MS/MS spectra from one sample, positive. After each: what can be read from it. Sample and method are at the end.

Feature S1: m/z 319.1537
intense (>25%)	319.1550 [precursor] 259.1335 [C16H19O3+ (loss of C2H4O2)] 301.1441 [C18H21O4+ (loss of H2O)] 171.1172 [C13H15+] 273.1491 [C17H21O3+ (loss of CH2O2)] 213.1279 [C15H17O+] 241.1237 [C16H17O2+ (loss of C2H6O3)] 115.0759 [C6H11O2+] 157.1016 [C12H13+] 199.1125 [C14H15O+] 301.1802 185.1328 [C14H17+] 231.1383 [C15H19O2+ (loss of C3H4O3)] 145.1015 185.0964 [C13H13O+] 95.0863 [C7H11+] 109.0656 [C7H9O+] 139.0759 [C8H11O2+] 287.1289 [C17H19O4+ (loss of CH4O)] 227.1073 [C15H15O2+ (loss of C3H8O3)] 111.0448 [C6H7O2+] 93.0707 [C7H9+] 113.0604 [C6H9O2+] 119.0861 [C9H11+] 173.0968 [C12H13O+] 107.0861 [C8H11+]
moderate (5-25%)	121.1016 159.1171 [C12H15+] 259.0978 [C15H15O4+ (loss of C3H8O)] 167.0707 [C9H11O3+] 245.1169 255.1388 [C17H19O2+ (loss of CH2O2 + H2O)] 217.1226 [C14H17O2+] 213.0925 [C14H13O2+] 259.1698 143.0861 [C11H11+]
Result: Composition C18H23O5+; not identified further. (p = 1.00). tR 8.6 min.

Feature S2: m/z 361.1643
intense (>25%)	361.1657 [precursor] 301.1453 [C18H21O4+ (loss of C2H4O2)] 283.1341 [C18H19O3+ (loss of C2H6O3)] 343.1546 [C20H23O5+ (loss of H2O)] 241.1236 [C16H17O2+] 255.1393 [C17H19O2+] 171.1172 [C13H15+] 315.1603 [C19H23O4+ (loss of CH2O2)] 107.0862 [C8H11+] 109.0656 [C7H9O+] 121.1017 329.1405 [C19H21O5+ (loss of CH4O)] 95.0863 [C7H11+] 83.0501 [C5H7O+] 119.0860 [C9H11+] 343.1922 81.0708 [C6H9+] 157.1021 [C12H13+] 269.1549 [C18H21O2+ (loss of C2H4O4)] 105.0706 [C8H9+] 133.1015 199.1123 [C14H15O+] 185.0972 [C13H13O+] 95.0500 [C6H7O+] 173.0961 [C12H13O+] 145.1016 93.0707 [C7H9+] 227.1078 [C15H15O2+] 121.0654 [C8H9O+] 301.1819 283.1706 [C19H23O2+ (loss of CH2O4)] 269.1176 [C17H17O3+ (loss of C3H8O3)] 109.1018 [C8H13+] 213.1291 [C15H17O+] 123.0809 149.0965 [C10H13O+]
Result: Composition C20H25O6+; not identified further. (p = 1.00). tR 8.6 min.

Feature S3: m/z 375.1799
intense (>25%)	375.1817 [precursor] 315.1598 [C19H23O4+ (loss of C2H4O2)] 107.0863 [C8H11+] 255.1395 [C17H19O2+] 357.1697 297.1484 329.1753 [C20H25O4+ (loss of CH2O2)] 269.1541 [C18H21O2+] 119.0864 [C9H11+] 177.0914 [C11H13O2+] 123.0811 109.0654 [C7H9O+] 343.1574 161.0964 [C11H13O+] 95.0865 [C7H11+] 83.0500 [C5H7O+] 81.0709 [C6H9+] 183.1176 [C14H15+] 135.0810 121.0654 [C8H9O+] 173.0961 [C12H13O+] 145.1018 93.0708 [C7H9+] 133.1017 157.1018 [C12H13+] 241.1240 [C16H17O2+] 283.1332 [C18H19O3+ (loss of C3H8O3)] 163.0758 [C10H11O2+] 149.0967 [C10H13O+] 121.1017 111.0448 [C6H7O2+] 109.1019 [C8H13+] 171.1175 [C13H15+] 159.1175 [C12H15+] 131.0863 [C10H11+] 105.0705 [C8H9+]
Result: Composition C21H27O6+; not identified further. (p = 1.00). tR 8.6 min.

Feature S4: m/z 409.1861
intense (>25%)	331.1547 [C19H23O5+ (loss of C2H6O3)] 271.1335 [C17H19O3+] 299.1283 [C18H19O4+] 109.0655 [C7H9O+] 119.0861 [C9H11+] 107.0862 [C8H11+] 359.1490 253.1236 257.1177 [C16H17O3+] 391.1732 285.1494 [C18H21O3+] 229.1232 [C15H17O2+] 317.1386 [C18H21O5+ (loss of C3H8O3)] 123.0810 81.0708 [C6H9+] 159.0810 [C11H11O+] 409.1899 [precursor] 313.1438 [C19H21O4+ (loss of C2H8O4)] 95.0499 [C6H7O+] 95.0864 [C7H11+] 165.0912 [C10H13O2+] 133.1016 163.0756 [C10H11O2+] 121.1018 83.0502 [C5H7O+] 171.1170 [C13H15+] 243.1015 231.1024 [C14H15O3+] 227.1078 [C15H15O2+] 101.0604 [C5H9O2+] 157.1015 [C12H13+] 173.0967 [C12H13O+] 215.1079 [C14H15O2+] 161.0964 [C11H13O+] 243.1391 [C16H19O2+] 175.1120 [C12H15O+]
Result: Likely formula C21H28O8 ([M+H]+, ion C21H29O8+). (p = 0.96). tR 8.7 min.

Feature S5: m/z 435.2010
intense (>25%)	109.0656 [C7H9O+] 357.1718 [C21H25O5+ (loss of C2H6O3)] 435.2036 [precursor] 107.0863 [C8H11+] 81.0709 [C6H9+] 417.1894 119.0862 [C9H11+] 93.0708 [C7H9+] 173.0964 [C12H13O+] 95.0864 [C7H11+] 121.1017 95.0500 [C6H7O+] 133.1016 135.0810 105.0705 [C8H9+] 283.1344 [C18H19O3+] 123.0810 297.1502 [C19H21O3+] 145.1018 339.1611 [C21H23O4+ (loss of C2H8O4)] 177.0918 [C11H13O2+] 109.1022 [C8H13+] 403.1792 167.0712 [C9H11O3+] 83.0502 [C5H7O+] 149.0964 [C10H13O+] 187.1120 [C13H15O+] 325.1446 [C20H21O4+] 97.0658 [C6H9O+] 385.1656 [C22H25O6+ (loss of CH6O2)] 279.1391 211.1130 [C15H15O+] 269.1543 [C18H21O2+] 147.0809 [C10H11O+] 159.1172 [C12H15+] 157.1023 [C12H13+]
Result: Likely formula C23H30O8 ([M+H]+, ion C23H31O8+). (p = 0.84). tR 8.7 min.

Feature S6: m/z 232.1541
intense (>25%)	137.0965 [C9H13O+ (loss of C2H9NO3)] 165.0915 [C10H13O2+ (loss of CH9NO2)] 201.1125 [C10H17O4+ (loss of CH5N)] 119.0861 [C9H11+] 197.1176 [C11H17O3+ (loss of H2O + NH3)] 215.1275
moderate (5-25%)	147.0808 [C10H11O+ (loss of CH11NO3)] 183.1021 [C10H15O3+ (loss of CH7NO)] 95.0863 [C7H11+] 173.0966 109.1019 [C8H13+] 155.1069 [C9H15O2+ (loss of C2H7NO2)] 101.0241 [C4H5O3+] 93.0707 [C7H9+] 145.1016 159.1174 91.0550 [C7H7+] 187.1121 202.1160 138.0997 173.1328 166.0947 131.0860 [C10H11+] 215.1068 120.0894 171.1171
faint (<5%)	105.0706 [C8H9+] 169.1225 [C10H17O2+ (loss of CH5NO2)] 159.0808 139.0759 [C8H11O2+ (loss of C3H11NO2)] 123.0810 67.0552 [C5H7+] 191.1073 157.1014 97.0655 133.1015
Result: Composition C11H22NO4+; not identified further. (p = 1.00). tR 8.7 min.

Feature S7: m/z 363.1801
intense (>25%)	363.1813 [precursor] 345.1708 [C20H25O5+ (loss of H2O)] 285.1493 [C18H21O3+ (loss of C2H6O3)] 303.1602 [C18H23O4+ (loss of C2H4O2)] 243.1386 [C16H19O2+] 331.1548 [C19H23O5+ (loss of CH4O)] 257.1543 [C17H21O2+] 317.1758 [C19H25O4+ (loss of CH2O2)] 229.1232 [C15H17O2+] 197.1334 [C15H17+] 299.1649 [C19H23O3+ (loss of CH2O2 + H2O)] 171.1173 [C13H15+] 225.1283 [C16H17O+] 239.1437 [C17H19O+] 119.0862 [C9H11+] 271.1339 [C17H19O3+ (loss of C3H8O3)] 243.1024 [C15H15O3+] 173.0964 [C12H13O+] 107.0863 [C8H11+] 327.1598 [C20H23O4+ (loss of 2 H2O)] 133.1017 201.1281 [C14H17O+] 303.1237 [C17H19O5+ (loss of C3H8O)] 157.1018 [C12H13+] 201.0917 [C13H13O2+] 187.1122 [C13H15O+] 81.0708 [C6H9+] 95.0863 [C7H11+] 215.1078 [C14H15O2+] 159.1174 [C12H15+] 257.1179 [C16H17O3+] 313.1437 [C19H21O4+ (loss of CH6O2)] 123.0811 183.1171 [C14H15+] 109.0655 [C7H9O+] 93.0708 [C7H9+]
Result: Composition C20H27O6+; not identified further. (p = 1.00). tR 8.7 min.

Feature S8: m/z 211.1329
intense (>25%)	151.1122 [C10H15O+ (loss of C2H4O2)] 179.1072 [C11H15O2+ (loss of CH4O)] 135.0809 133.1017 211.1325 [precursor] 81.0709 [C6H9+] 166.1595 149.1330 [C11H17+ (loss of CH2O3)] 107.0863 [C8H11+] 123.0810
moderate (5-25%)	193.1229 [C12H17O2+ (loss of H2O)] 93.0707 [C7H9+] 137.0965 [C9H13O+ (loss of C3H6O2)] 83.0865 [C6H11+] 95.0500 [C6H7O+] 69.0709 [C5H9+] 151.0760 [C9H11O2+ (loss of C3H8O)] 95.0864 [C7H11+] 109.0656 [C7H9O+] 67.0553 [C5H7+] 109.1019 [C8H13+] 105.0706 [C8H9+] 91.0551 [C7H7+] 57.0346 [C3H5O+] 87.0450 [C4H7O2+] 137.0602 [C8H9O2+ (loss of C4H10O)] 119.0862 [C9H11+ (loss of C3H8O3)] 97.0657 [C6H9O+] 79.0552 [C6H7+] 85.0658 [C5H9O+] 161.0965 [C11H13O+ (loss of CH6O2)] 123.1174 [C9H15+ (loss of C3H4O3)] 115.0397 [C5H7O3+ (loss of C7H12)] 167.1435 [C11H19O+ (loss of CO2)] 121.1018 111.0812 [C7H11O+]
Result: Composition C12H19O3+; not identified further. (p = 1.00). tR 8.7 min.

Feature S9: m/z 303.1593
intense (>25%)	303.1613 [precursor] 285.1502 [C18H21O3+ (loss of H2O)] 243.1387 [C16H19O2+ (loss of C2H4O2)] 257.1545 [C17H21O2+ (loss of CH2O2)] 69.0345 [C4H5O+] 95.0863 [C7H11+] 57.0710 [C4H9+] 197.1334 [C15H17+] 109.0656 [C7H9O+] 235.1332 [C14H19O3+ (loss of C4H4O)] 243.1008 81.0709 [C6H9+] 229.1236 [C15H17O2+ (loss of C3H6O2)] 71.0866 [C5H11+]
moderate (5-25%)	217.1231 [C14H17O2+ (loss of C4H6O2)] 183.1183 [C14H15+] 133.1017 119.0862 [C9H11+] 171.1172 [C13H15+] 159.1172 [C12H15+] 109.1020 [C8H13+] 157.1015 [C12H13+] 107.0864 [C8H11+] 225.1289 [C16H17O+ (loss of C2H6O3)] 102.0558 215.1073 [C14H15O2+ (loss of C4H8O2)] 177.0913 [C11H13O2+] 123.0811 173.0966 [C12H13O+] 201.1277 [C14H17O+] 199.1126 [C14H15O+] 145.1017 69.0710 [C5H9+] 215.1431 [C15H19O+ (loss of C3H4O3)] 173.1334 [C13H17+] 201.0916 [C13H13O2+]
Result: Composition C18H23O4+; not identified further. (p = 0.94). tR 8.7 min.

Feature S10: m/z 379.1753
intense (>25%)	379.1766 [precursor] 301.1453 [C18H21O4+ (loss of C2H6O3)] 329.1399 [C19H21O5+ (loss of CH6O2)] 287.1292 [C17H19O4+ (loss of C3H8O3)] 241.1231 [C16H17O2+] 347.1505 [C19H23O6+ (loss of CH4O)] 259.1336 [C16H19O3+] 227.1076 [C15H15O2+] 319.1562 [C18H23O5+ (loss of C2H4O2)] 255.1389 [C17H19O2+] 213.1277 [C15H17O+] 171.1173 [C13H15+] 273.1503 [C17H21O3+] 119.0861 [C9H11+] 361.1662 [C20H25O6+ (loss of H2O)] 199.1124 [C14H15O+] 107.0863 [C8H11+] 157.1016 [C12H13+] 81.0709 [C6H9+] 99.0449 [C5H7O2+] 187.1124 [C13H15O+] 133.1017 189.0915 [C12H13O2+] 185.0966 [C13H13O+] 109.0657 [C7H9O+] 83.0501 [C5H7O+] 173.0973 [C12H13O+] 217.1230 [C14H17O2+] 283.1346 [C18H19O3+ (loss of C2H8O4)] 145.1018 245.1172 269.1186 [C17H17O3+] 93.0706 [C7H9+] 123.0811 135.0809 203.1073 [C13H15O2+]
Result: Likely formula C20H26O7 ([M+H]+, ion C20H27O7+). (p = 0.90). tR 8.7 min.

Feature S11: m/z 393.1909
intense (>25%)	315.1597 [C19H23O4+ (loss of C2H6O3)] 375.1808 [C21H27O6+ (loss of H2O)] 107.0863 [C8H11+] 255.1391 [C17H19O2+] 95.0864 [C7H11+] 109.0655 [C7H9O+] 361.1671 [C20H25O6+ (loss of CH4O)] 301.1439 [C18H21O4+ (loss of C3H8O3)] 133.1017 241.1236 [C16H17O2+] 81.0709 [C6H9+] 199.1123 [C14H15O+] 393.1919 [precursor] 119.0863 [C9H11+] 93.0708 [C7H9+] 297.1494 [C19H21O3+ (loss of C2H8O4)] 171.1172 [C13H15+] 227.1078 [C15H15O2+] 333.1708 [C19H25O5+ (loss of C2H4O2)] 343.1547 [C20H23O5+ (loss of CH6O2)] 123.0810 145.1014 269.1543 [C18H21O2+] 121.1019 135.0809 111.0449 [C6H7O2+] 283.1339 [C18H19O3+] 109.1020 [C8H13+] 157.1018 [C12H13+] 287.1651 [C18H23O3+] 273.1492 [C17H21O3+] 315.1228 [C18H19O5+ (loss of C3H10O2)] 173.0967 [C12H13O+] 187.1121 [C13H15O+] 255.1024 83.0501 [C5H7O+]
Result: Likely formula C21H28O7 ([M+H]+, ion C21H29O7+). (p = 0.84). tR 8.7 min.

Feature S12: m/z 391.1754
intense (>25%)	149.0240 [C8H5O3+] 391.1767 [precursor] 95.0865 [C7H11+] 313.1448 [C19H21O4+ (loss of C2H6O3)] 331.1562 [C19H23O5+ (loss of C2H4O2)] 119.0863 [C9H11+] 107.0863 [C8H11+] 271.1348 [C17H19O3+] 109.0656 [C7H9O+] 81.0708 [C6H9+] 373.1631 145.1018 157.1021 [C12H13+] 285.1504 [C18H21O3+] 133.1017 93.0708 [C7H9+] 131.0861 [C10H11+] 159.1174 [C12H15+] 171.1173 [C13H15+] 83.0502 [C5H7O+] 105.0706 [C8H9+] 211.1141 229.1245 267.1398 [C18H19O2+] 111.0448 [C6H7O2+] 123.0810 253.1250 225.1286 [C16H17O+] 135.0809 95.0499 [C6H7O+] 121.1019 183.1184 [C14H15+] 197.1328 [C15H17+] 359.1516 [C20H23O6+ (loss of CH4O)] 345.1713 [C20H25O5+ (loss of CH2O2)] 257.1182 [C16H17O3+]
Result: Likely formula C21H26O7 ([M+H]+, ion C21H27O7+). (p = 0.83). tR 8.7 min.
Structure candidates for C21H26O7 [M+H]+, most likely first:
C=C1CC23CC1(O)CCC2C12C=COC(O1)C(C)(C(=O)OC)C2C3C(=O)OC, p=0.19
COC1(C2=CC(=O)OC2O)CC2(C)C(C)CC3OC(=O)C4=CCCC2(O1)C43C, p=0.04
COC1C(=O)C=C(C)C2CC3OC(=O)CC4C(C)C(=O)C5(O)OCC34C5C21C, p=0.04
CC1C(C)C23C(OC(=O)C2C)OC24C(=O)OC1C32C(C)C1OC(=O)C(C)C14C, p=0.04
not listed, p=0.69

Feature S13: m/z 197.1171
intense (>25%)	137.0965 [C9H13O+ (loss of C2H4O2)] 119.0862 [C9H11+ (loss of C2H6O3)] 165.0915 [C10H13O2+ (loss of CH4O)] 113.0604 [C6H9O2+ (loss of C5H8O)]
moderate (5-25%)	147.0809 [C10H11O+ (loss of CH6O2)] 123.0810 179.1071 [C11H15O2+ (loss of H2O)] 197.1175 [precursor] 109.1019 [C8H13+ (loss of C3H4O3)] 95.0500 [C6H7O+] 91.0551 [C7H7+] 95.0864 [C7H11+] 151.1122 [C10H15O+ (loss of CH2O2)] 105.0706 [C8H9+ (loss of C3H8O3)] 93.0708 [C7H9+] 79.0552 [C6H7+] 138.0999 133.1017 67.0553 [C5H7+]
faint (<5%)	113.9643 109.0655 [C7H9O+ (loss of C4H8O2)] 120.0895 57.0346 [C3H5O+] 137.0606 [C8H9O2+ (loss of C3H8O)] 81.0709 [C6H9+] 166.0950 85.0658 [C5H9O+] 131.9747 151.1486 155.1071 107.0863 121.1017 124.0843 55.0189 83.0501 165.0557
Result: Composition C11H17O3+; not identified further. (p = 1.00). tR 8.8 min.
Structure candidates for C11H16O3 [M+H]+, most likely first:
Loliolide, CC1(C)CC(O)CC2(C)OC(=O)C=C12, p=0.35
not listed, p=0.65

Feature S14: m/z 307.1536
intense (>25%)	307.1544 [precursor] 229.1229 [C15H17O2+ (loss of C2H6O3)] 247.1335 [C15H19O3+ (loss of C2H4O2)] 187.1124 [C13H15O+] 173.0966 [C12H13O+] 275.1289 [C16H19O4+ (loss of CH4O)] 289.1807 145.1017 159.1175 [C12H15+] 215.1074 [C14H15O2+ (loss of C3H8O3)] 201.1279 [C14H17O+] 289.1443 [C17H21O4+ (loss of H2O)] 107.0863 [C8H11+] 119.0861 [C9H11+] 95.0864 [C7H11+] 233.1174 [C14H17O3+ (loss of C3H6O2)] 133.1018 261.1490 [C16H21O3+ (loss of CH2O2)] 219.1384 [C14H19O2+ (loss of C3H4O3)] 173.1330 [C13H17+] 159.0811 [C11H11O+] 205.1233 [C13H17O2+] 247.0958 121.1018
moderate (5-25%)	109.0657 [C7H9O+] 123.0809 187.0763 [C12H11O2+] 109.1019 [C8H13+] 93.0708 [C7H9+] 161.0966 [C11H13O+] 135.0810 201.0921 [C13H13O2+] 81.0709 [C6H9+] 177.0918 [C11H13O2+] 157.1019 [C12H13+] 163.0758 [C10H11O2+]
Result: Composition C17H23O5+; not identified further. (p = 1.00). tR 8.8 min.

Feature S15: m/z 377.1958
intense (>25%)	377.1970 [precursor] 81.0709 [C6H9+] 299.1648 [C19H23O3+ (loss of C2H6O3)] 359.1860 [C21H27O5+ (loss of H2O)] 257.1180 [C16H17O3+] 345.1712 [C20H25O5+ (loss of CH4O)] 107.0863 [C8H11+] 317.1756 [C19H25O4+ (loss of C2H4O2)] 171.1172 [C13H15+] 299.1285 [C18H19O4+ (loss of C3H10O2)] 109.0655 [C7H9O+] 271.1339 [C17H19O3+] 317.1393 [C18H21O5+ (loss of C3H8O)] 133.1016 285.1495 [C18H21O3+ (loss of C3H8O3)] 119.0862 [C9H11+] 211.1131 [C15H15O+] 303.1599 [C18H23O4+ (loss of C3H6O2)] 157.1017 [C12H13+] 173.0968 [C12H13O+] 105.0705 [C8H9+] 187.1120 [C13H15O+] 229.1226 [C15H17O2+] 243.1385 [C16H19O2+] 271.1698 [C18H23O2+] 257.1545 [C17H21O2+] 327.1592 121.1019 135.0809 145.1017 123.0809 331.1912 [C20H27O4+ (loss of CH2O2)] 95.0863 [C7H11+] 225.1282 [C16H17O+] 161.0966 [C11H13O+] 151.0759 [C9H11O2+]
Result: Likely formula C21H28O6 ([M+H]+, ion C21H29O6+). (p = 0.87). tR 8.8 min.

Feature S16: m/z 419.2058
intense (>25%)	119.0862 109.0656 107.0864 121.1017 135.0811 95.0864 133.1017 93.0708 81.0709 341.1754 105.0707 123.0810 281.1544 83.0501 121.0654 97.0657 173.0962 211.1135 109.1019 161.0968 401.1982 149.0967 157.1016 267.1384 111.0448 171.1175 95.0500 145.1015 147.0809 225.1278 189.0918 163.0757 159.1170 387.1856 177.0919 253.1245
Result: Unknown. tR 8.8 min.

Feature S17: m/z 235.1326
intense (>25%)	235.1327 [precursor] 175.1122 [C12H15O+ (loss of C2H4O2)] 217.1229 [C14H17O2+ (loss of H2O)] 175.0759 161.0965 [C11H13O+ (loss of C3H6O2)] 123.0810 119.0861 [C9H11+] 189.1279 [C13H17O+ (loss of CH2O2)] 163.0758 133.1017 147.1173 [C11H15+ (loss of C3H4O3)] 147.0809 [C10H11O+ (loss of C4H8O2)]
moderate (5-25%)	105.0706 [C8H9+] 121.1017 93.0707 [C7H9+] 107.0863 [C8H11+] 177.0915 [C11H13O2+ (loss of C3H6O)] 161.1328 [C12H17+ (loss of C2H2O3)] 95.0864 [C7H11+] 203.1066 135.0809 193.1227 [C12H17O2+ (loss of C2H2O)] 91.0551 [C7H7+] 157.1015 151.0760 [C9H11O2+ (loss of C5H8O)] 175.1484 133.0653 [C9H9O+] 109.0656 [C7H9O+] 81.0708 [C6H9+] 131.0862 [C10H11+] 171.1174 [C13H15+ (loss of CH2O2 + H2O)] 189.0917 [C12H13O2+ (loss of C2H6O)] 207.1377 161.0601 137.0966 [C9H13O+ (loss of C5H6O2)] 79.0551 [C6H7+]
Result: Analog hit: artemisinin | CC1CCC2C(C)C(=O)OC3OC4(C)CCC1C32OO4 | [M+H-2H2O]+ | delta -12.0000 | -C. Ion formula C14H19O3+. Treat the relationship as a lead only. tR 8.8 min.

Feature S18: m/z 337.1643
intense (>25%)	259.1336 [C16H19O3+ (loss of C2H6O3)] 337.1654 [precursor] 319.1543 [C18H23O5+ (loss of H2O)] 231.1383 [C15H19O2+] 235.1329 217.1229 [C14H17O2+] 245.1176 [C15H17O3+ (loss of C3H8O3)] 305.1395 [C17H21O5+ (loss of CH4O)] 277.1445 [C16H21O4+ (loss of C2H4O2)] 199.1123 [C14H15O+] 107.0863 [C8H11+] 171.1171 [C13H15+] 319.1912 157.1016 [C12H13+] 203.1071 [C13H15O2+] 189.0914 [C12H13O2+] 109.0656 [C7H9O+] 231.1025 [C14H15O3+] 133.1014 151.0757 [C9H11O2+] 119.0862 [C9H11+] 121.1018 95.0863 [C7H11+] 145.1016 93.0707 [C7H9+] 175.1122 [C12H15O+] 287.1287 [C17H19O4+ (loss of CH6O2)] 213.1280 [C15H17O+] 173.0968 [C12H13O+] 217.0866 [C13H13O3+] 159.1172 [C12H15+] 123.0811 135.0809 161.0965 [C11H13O+] 227.1073 [C15H15O2+] 81.0708 [C6H9+]
Result: Composition C18H25O6+; not identified further. (p = 1.00). tR 8.8 min.

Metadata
Listed for the study as a whole: Synechococcus, environmental samples
Mass spectrometer: Q Exactive
Run details: material: marine DOM; method: Pos mode, MS2
Project: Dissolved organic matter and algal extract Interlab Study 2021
